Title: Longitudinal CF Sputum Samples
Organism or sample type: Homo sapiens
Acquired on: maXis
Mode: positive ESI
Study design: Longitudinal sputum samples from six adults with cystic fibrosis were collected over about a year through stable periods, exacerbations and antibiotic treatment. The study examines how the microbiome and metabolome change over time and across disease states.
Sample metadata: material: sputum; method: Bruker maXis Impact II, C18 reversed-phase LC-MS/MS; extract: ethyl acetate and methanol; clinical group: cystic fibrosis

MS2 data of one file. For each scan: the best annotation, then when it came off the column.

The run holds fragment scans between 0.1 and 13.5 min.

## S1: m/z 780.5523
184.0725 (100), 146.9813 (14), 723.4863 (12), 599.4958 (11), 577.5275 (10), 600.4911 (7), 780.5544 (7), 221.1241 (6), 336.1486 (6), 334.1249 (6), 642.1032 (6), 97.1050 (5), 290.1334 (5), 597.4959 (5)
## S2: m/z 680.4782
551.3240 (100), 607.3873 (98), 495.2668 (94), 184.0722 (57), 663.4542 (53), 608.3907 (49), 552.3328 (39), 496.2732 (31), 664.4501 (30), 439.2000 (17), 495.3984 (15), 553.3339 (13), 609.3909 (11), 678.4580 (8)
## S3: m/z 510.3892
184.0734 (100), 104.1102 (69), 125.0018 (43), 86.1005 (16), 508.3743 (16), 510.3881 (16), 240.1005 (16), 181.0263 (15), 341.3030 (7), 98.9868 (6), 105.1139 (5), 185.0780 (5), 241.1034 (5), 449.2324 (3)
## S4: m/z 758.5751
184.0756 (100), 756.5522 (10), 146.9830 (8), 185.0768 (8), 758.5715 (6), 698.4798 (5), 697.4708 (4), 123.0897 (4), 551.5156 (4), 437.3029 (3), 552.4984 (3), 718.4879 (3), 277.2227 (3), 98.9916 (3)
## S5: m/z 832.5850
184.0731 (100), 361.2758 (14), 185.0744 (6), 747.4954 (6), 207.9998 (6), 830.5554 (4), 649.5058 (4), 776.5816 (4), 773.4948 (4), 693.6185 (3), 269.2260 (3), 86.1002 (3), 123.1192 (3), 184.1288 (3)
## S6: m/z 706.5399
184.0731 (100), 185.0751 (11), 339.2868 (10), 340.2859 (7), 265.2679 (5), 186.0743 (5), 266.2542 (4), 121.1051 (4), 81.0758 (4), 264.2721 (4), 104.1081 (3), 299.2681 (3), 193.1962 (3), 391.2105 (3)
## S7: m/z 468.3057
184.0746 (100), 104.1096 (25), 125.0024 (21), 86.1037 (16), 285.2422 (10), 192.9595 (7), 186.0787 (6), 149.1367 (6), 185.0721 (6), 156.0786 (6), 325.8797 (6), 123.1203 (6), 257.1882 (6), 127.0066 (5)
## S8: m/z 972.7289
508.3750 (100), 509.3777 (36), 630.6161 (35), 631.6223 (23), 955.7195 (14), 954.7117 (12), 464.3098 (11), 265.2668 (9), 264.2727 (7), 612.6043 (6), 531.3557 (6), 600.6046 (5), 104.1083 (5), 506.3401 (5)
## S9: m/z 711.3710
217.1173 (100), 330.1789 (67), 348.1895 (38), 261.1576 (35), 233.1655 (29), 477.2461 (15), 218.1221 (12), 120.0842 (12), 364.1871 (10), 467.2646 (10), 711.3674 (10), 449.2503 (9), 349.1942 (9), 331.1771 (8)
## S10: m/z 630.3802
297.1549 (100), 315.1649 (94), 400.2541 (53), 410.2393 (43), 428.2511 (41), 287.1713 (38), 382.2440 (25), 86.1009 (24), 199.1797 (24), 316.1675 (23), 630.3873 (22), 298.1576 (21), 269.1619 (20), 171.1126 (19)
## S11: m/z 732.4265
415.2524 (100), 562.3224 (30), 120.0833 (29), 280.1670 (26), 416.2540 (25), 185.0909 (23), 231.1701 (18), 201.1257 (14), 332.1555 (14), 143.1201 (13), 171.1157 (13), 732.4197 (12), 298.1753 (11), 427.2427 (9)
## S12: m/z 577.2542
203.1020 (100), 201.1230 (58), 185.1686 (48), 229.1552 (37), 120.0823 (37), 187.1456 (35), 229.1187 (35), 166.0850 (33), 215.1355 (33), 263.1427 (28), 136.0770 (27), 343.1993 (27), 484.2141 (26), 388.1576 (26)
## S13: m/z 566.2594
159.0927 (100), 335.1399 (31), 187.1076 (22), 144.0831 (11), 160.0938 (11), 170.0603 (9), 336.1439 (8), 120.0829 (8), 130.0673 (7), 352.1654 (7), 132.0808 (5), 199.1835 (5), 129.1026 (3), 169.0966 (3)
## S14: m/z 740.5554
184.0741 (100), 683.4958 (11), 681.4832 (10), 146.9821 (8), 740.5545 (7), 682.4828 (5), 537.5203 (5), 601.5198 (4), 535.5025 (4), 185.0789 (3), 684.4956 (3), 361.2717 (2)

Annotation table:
S1 (780.5523): The ion is C42H80NNaO8P+. Likely class: Glycerophospholipids. Another ion of the same compound would help confirm this. RT = 12.6 min.
Peak formulas, by exact mass: 146.9813 C2H5NaO4P+; 723.4863 C39H73NaO8P+ (loss of C3H7N); 780.5544 precursor
S2 (680.4782): The ion is C42H67NO4P+. Confidence 0.91. RT = 8.5 min.
Peak formulas, by exact mass: 184.0722 C5H15NO4P+; 439.2000 C26H32O4P+; 495.2668 C30H40O4P+; 551.3240 C34H48O4P+; 607.3873 C38H56O4P+ (loss of C4H11N); 663.4542 C42H64O4P+ (loss of NH3); 664.4501 C41H63NO4P+ (loss of CH4)
S3 (510.3892): The ion is C26H57NO6P+. Likely class: Glycerophospholipids. Possibly formed in the source. RT = 7.6 min.
Peak formulas, by exact mass: 341.3030 C21H41O3+; 510.3881 precursor
S4 (758.5751): [M+H]+ of PC 34:2, C42H80NO8P. RT = 12.6 min.
Peak formulas, by exact mass: 146.9830 C4H4O4P+; 184.0756 C12H10NO+; 758.5715 precursor
S5 (832.5850): phosphatidylcholine; PC 40:7; C48H82NO8P; [M+H]+. Only the total of carbons and double bonds is known. RT = 8.3 min.
Peak formulas, by exact mass: 207.9998 C5H7NO6P+; 747.4954 C43H72O8P+ (loss of C5H11N)
S6 (706.5399): [M+H]+ of PC 30:0, C38H76NO8P (rule-based lipid annotation). Sum composition; the individual chains are not resolved. RT = 11.0 min.
Peak formulas, by exact mass: 186.0743 C8H12NO4+; 339.2868 C21H39O3+; 340.2859 C20H38NO3+
S7 (468.3057): The ion is C22H47NO7P+. Likely class: Glycerophospholipids. RT = 6.1 min.
Peak formulas, by exact mass: 257.1882 C18H25O+; 285.2422 C17H33O3+
S8 (972.7289): [M+H]+ of Hex2Cer 42:2;O2, C54H101NO13. RT = 7.0 min.
Peak formulas, by exact mass: 104.1083 C5H14NO+; 464.3098 C30H42NO3+; 506.3401 C36H44NO+; 508.3750 C33H50NO3+; 600.6046 C41H78NO+; 612.6043 C42H78NO+; 630.6161 C42H80NO2+; 954.7117 C54H100NO12+ (loss of H2O)
S9 (711.3710): C36H51N6O9+; most likely C36H50N6O9 as [M+H]+. No structure assigned. Confidence 0.92. RT = 4.1 min.
Peak formulas, by exact mass: 233.1655 C14H21N2O+; 711.3674 precursor
S10 (630.3802): C28H52N7O9+; most likely C28H51N7O9 as [M+H]+. No structure assigned. RT = 3.5 min.
Peak formulas, by exact mass: 171.1126 C8H15N2O2+; 199.1797 C11H23N2O+; 428.2511 C19H34N5O6+; 630.3873 precursor
S11 (732.4265): C36H58N7O9+; most likely C36H57N7O9 as [M+H]+. No structure assigned. Confidence 0.90. RT = 4.1 min.
Peak formulas, by exact mass: 171.1157 C13H15+; 185.0909 C8H13N2O3+; 201.1257 C14H17O+; 231.1701 C11H23N2O3+; 732.4197 precursor
S12 (577.2542): Formula C33H34F2N2O5 ([M+H]+), rings plus double bonds: 17. No structure assigned. RT = 3.2 min.
Peak formulas, by exact mass: 185.1686 C12H22F+; 201.1230 C9H17N2O3+; 203.1020 C8H15N2O4+; 215.1355 C11H17F2N2+; 229.1552 C11H21N2O3+
S13 (566.2594): C29H36N5O7+; most likely C29H35N5O7 as [M+H]+. No structure assigned. Likely class: Polypeptides. RT = 4.2 min.
Ranked candidates for C29H35N5O7 [M+H]+: CC(C)C(NC(=O)C(N)CC(=O)O)C(=O)NC(Cc1c[nH]c2ccccc12)C(=O)NC(Cc1ccccc1)C(=O)O (in silico) (13%); CC(C)C(N)C(=O)NC(CC(=O)O)C(=O)NC(Cc1c[nH]c2ccccc12)C(=O)NC(Cc1ccccc1)C(=O)O (in silico) (5%); not listed (82%)
Peak formulas, by exact mass: 132.0808 C9H10N+; 159.0927 C10H11N2+; 170.0603 C11H8NO+; 187.1076 C8H15N2O3+; 335.1399 C20H19N2O3+
S14 (740.5554): The ion is C40H80NNaO7P+. Likely class: Glycerophospholipids. Confidence 0.93. RT = 8.9 min.
Peak formulas, by exact mass: 681.4832 C37H71NaO7P+ (loss of C3H9N); 682.4828 C36H70NNaO7P+ (loss of C4H10); 683.4958 C37H73NaO7P+ (loss of C3H7N); 740.5545 precursor
